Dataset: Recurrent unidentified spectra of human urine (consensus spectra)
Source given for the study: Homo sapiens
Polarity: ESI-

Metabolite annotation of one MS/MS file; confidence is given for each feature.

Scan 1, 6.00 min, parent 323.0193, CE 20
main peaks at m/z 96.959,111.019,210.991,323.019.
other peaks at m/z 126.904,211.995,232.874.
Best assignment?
Composition C9H11N2O9S-; not identified further.

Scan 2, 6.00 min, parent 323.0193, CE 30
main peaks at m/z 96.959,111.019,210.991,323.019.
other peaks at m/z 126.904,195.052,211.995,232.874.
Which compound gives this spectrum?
Composition C9H11N2O9S-; not identified further.

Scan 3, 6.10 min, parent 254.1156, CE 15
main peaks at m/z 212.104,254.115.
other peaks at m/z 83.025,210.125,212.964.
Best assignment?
Ion C11H16N3O4-, likely [M-H]- of C11H17N3O4; structure open.

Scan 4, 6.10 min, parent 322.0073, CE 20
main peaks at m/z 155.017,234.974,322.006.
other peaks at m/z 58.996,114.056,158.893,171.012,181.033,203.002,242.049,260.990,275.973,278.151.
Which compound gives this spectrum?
Ion C10H12NO7S2-, likely [M-H]- of C10H13NO7S2; structure open.

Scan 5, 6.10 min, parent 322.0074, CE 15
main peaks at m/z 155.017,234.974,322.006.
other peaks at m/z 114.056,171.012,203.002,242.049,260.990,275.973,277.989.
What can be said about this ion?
Ion C10H12NO7S2-, likely [M-H]- of C10H13NO7S2; structure open.

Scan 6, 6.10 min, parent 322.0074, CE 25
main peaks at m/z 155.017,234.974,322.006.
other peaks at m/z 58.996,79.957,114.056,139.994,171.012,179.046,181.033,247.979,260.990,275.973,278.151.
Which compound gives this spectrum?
Ion C10H12NO7S2-, likely [M-H]- of C10H13NO7S2; structure open.

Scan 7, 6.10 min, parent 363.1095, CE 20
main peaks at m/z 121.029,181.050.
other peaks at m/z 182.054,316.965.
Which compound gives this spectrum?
Composition C18H19O8-; not identified further.

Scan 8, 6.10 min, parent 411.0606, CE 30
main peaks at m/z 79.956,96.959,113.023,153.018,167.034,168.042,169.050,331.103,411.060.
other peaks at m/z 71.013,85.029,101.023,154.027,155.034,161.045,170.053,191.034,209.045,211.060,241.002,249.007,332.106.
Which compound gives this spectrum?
Composition C14H19O12S-; not identified further. Likely class: Organooxygen compounds.

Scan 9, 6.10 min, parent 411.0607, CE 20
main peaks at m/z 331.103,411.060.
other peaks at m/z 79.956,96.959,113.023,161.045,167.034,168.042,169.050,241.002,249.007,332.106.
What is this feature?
Composition C14H19O12S-; not identified further. Likely class: Organooxygen compounds.

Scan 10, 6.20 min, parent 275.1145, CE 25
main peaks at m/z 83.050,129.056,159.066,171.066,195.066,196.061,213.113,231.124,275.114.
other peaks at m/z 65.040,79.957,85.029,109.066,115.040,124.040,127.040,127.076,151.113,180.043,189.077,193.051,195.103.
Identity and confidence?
Ion C12H19O7-, likely [M-H]- of C12H20O7; structure open.

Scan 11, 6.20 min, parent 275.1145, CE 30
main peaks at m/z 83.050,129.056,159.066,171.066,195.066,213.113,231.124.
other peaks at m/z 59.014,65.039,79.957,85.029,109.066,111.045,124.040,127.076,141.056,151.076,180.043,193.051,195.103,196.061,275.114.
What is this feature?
Ion C12H19O7-, likely [M-H]- of C12H20O7; structure open.

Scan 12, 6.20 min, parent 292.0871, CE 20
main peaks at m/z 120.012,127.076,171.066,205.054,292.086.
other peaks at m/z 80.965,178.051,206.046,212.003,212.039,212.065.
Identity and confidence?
Composition C11H18NO6S-; not identified further. Likely class: Carboxylic acids and derivatives.

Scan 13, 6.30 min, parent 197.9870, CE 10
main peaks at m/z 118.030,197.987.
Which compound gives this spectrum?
Ion C7H4NO4S-, likely [M-H]- of C7H5NO4S; structure open.

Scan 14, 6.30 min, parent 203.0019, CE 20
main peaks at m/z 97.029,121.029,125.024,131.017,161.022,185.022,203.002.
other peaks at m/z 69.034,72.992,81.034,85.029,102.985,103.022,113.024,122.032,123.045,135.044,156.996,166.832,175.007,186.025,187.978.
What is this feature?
Ion C7H7O5S-, likely [M-H]- of C7H8O5S; structure open.

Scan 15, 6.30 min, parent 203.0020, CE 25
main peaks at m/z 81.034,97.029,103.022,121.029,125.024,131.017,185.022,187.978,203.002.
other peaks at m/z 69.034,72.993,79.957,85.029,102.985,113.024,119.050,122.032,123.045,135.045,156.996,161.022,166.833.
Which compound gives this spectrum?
Composition C7H7O5S-; not identified further.

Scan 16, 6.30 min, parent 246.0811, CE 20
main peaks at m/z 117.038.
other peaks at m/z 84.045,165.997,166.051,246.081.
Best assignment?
Ion C10H16NO4S-, likely [M-H]- of C10H17NO4S; structure open. Likely class: Carboxylic acids and derivatives.
Chance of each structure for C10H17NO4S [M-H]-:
2-acetamido-3-(2,2-dimethylpropanoylsulfanyl)propanoic acid, CC(=O)NC(CSC(=O)C(C)(C)C)C(=O)O 0.08
CC(=O)NC(CSCC(C)=CCO)C(=O)O 0.07
other 0.85

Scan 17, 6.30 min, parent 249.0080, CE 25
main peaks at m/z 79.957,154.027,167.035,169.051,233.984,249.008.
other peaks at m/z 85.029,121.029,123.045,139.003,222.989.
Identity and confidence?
Ion C8H9O7S-, likely [M-H]- of C8H10O7S; structure open. Likely class: Organic sulfuric acids and derivatives.
Chance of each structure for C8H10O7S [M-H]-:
COc1cc(O)cc(OC)c1OS(=O)(=O)O (in silico) 0.06
COc1cc(OS(=O)(=O)O)cc(OC)c1O (in silico) 0.06
other 0.88

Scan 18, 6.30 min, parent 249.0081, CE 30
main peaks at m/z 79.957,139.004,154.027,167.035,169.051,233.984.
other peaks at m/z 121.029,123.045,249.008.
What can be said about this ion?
Ion C8H9O7S-, likely [M-H]- of C8H10O7S; structure open. Likely class: Organic sulfuric acids and derivatives.

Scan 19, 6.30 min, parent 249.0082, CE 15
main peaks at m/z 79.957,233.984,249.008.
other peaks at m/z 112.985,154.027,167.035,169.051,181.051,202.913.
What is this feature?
Ion C8H9O7S-, likely [M-H]- of C8H10O7S; structure open.

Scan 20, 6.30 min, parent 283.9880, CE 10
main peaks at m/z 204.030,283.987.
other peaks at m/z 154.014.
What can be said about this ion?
Ion C10H6NO7S-, likely [M-H]- of C10H7NO7S; structure open.
Chance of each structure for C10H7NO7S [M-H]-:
xanthurenic acid 8-O-sulfate, O=C(O)c1cc(=O)c2cccc(OS(=O)(=O)O)c2[nH]1 0.16
O=C(O)c1cc(OS(=O)(=O)O)c2cccc(O)c2n1 (in silico) 0.04
other 0.80

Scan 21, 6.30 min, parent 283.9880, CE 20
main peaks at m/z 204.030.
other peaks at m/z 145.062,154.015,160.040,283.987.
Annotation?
Ion C10H6NO7S-, likely [M-H]- of C10H7NO7S; structure open.
Chance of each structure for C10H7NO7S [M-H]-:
xanthurenic acid 8-O-sulfate, O=C(O)c1cc(=O)c2cccc(OS(=O)(=O)O)c2[nH]1 0.16
O=C(O)c1cc(OS(=O)(=O)O)c2cccc(O)c2n1 (in silico) 0.04
other 0.80

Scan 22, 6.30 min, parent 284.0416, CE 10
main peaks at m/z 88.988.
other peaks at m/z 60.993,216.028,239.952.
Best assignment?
Ion formula probably C11H10NO8-.

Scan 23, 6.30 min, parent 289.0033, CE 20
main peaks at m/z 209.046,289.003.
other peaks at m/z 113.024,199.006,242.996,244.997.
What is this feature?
Composition C10H9O8S-; not identified further.

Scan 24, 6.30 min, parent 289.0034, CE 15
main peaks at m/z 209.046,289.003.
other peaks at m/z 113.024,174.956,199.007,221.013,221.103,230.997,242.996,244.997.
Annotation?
Composition C10H9O8S-; not identified further.

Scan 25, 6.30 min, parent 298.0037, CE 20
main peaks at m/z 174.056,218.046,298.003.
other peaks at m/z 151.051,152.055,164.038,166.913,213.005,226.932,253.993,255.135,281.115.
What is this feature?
Composition C11H8NO7S-; not identified further.
